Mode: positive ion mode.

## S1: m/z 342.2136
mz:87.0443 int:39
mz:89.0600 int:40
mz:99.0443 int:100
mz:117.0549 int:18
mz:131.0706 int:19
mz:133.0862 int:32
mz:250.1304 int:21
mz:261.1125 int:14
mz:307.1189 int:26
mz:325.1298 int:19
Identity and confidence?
C14H32NO8+; most likely C14H28O8 as [M+NH4]+. No structure assigned. Estimated probability 0.91. Elutes at 4.2 min.
Chance of each structure for C14H28O8 [M+NH4]+: COC(=O)CCOCCOCCOCCOCCOCCO 0.22; other 0.78

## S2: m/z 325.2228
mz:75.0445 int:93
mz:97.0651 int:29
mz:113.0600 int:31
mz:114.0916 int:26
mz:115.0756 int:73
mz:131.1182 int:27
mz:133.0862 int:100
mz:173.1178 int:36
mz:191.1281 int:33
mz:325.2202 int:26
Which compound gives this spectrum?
C15H33O7+; most likely C15H32O7 as [M+H]+. No structure assigned. Estimated probability 0.95. Elutes at 4.4 min.

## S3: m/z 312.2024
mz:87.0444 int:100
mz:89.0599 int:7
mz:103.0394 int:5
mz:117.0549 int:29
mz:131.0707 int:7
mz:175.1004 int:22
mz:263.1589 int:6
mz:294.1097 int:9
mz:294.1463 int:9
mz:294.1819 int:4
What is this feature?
C13H30NO7+; most likely C13H26O7 as [M+NH4]+. No structure assigned. Estimated probability 0.99. Elutes at 4.0 min.

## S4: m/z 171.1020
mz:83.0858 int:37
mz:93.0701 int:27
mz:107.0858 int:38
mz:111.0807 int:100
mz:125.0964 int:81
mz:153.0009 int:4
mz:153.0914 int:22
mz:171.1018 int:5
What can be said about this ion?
Level 3: related to the [M+H]+ ion of 3-phenyllactic acid, O=C(O)C(O)Cc1ccccc1, with +H4 (+4.0313 Da). Ion C9H15O3+, neutral C9H14O3. Most simply four more hydrogens, position undetermined. The link is tentative. Elutes at 4.2 min.

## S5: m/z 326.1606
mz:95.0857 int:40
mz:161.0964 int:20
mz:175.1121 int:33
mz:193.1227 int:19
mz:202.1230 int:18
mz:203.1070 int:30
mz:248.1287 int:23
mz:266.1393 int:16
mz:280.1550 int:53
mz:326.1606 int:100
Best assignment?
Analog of 3-Pyrrolidineacetic acid, 2-carboxy-4-[(1Z,3E,5R)-5-carboxy-1-methyl-1,3-hexadien-1-yl]-, (2S,3S,4S)- (CC(=CC=CC(C)C(=O)O)C1CNC(C(=O)O)C1CC(=O)O); mass difference +14.0157, +CH2. So [M+H]+ of C16H23NO6. Probably one more CH2 (methylated form or homolog); the site is not known. Treat the relationship as a lead only. Elutes at 4.4 min.

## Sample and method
Source given for the study: environmental samples
MS platform: Q Exactive
Preparation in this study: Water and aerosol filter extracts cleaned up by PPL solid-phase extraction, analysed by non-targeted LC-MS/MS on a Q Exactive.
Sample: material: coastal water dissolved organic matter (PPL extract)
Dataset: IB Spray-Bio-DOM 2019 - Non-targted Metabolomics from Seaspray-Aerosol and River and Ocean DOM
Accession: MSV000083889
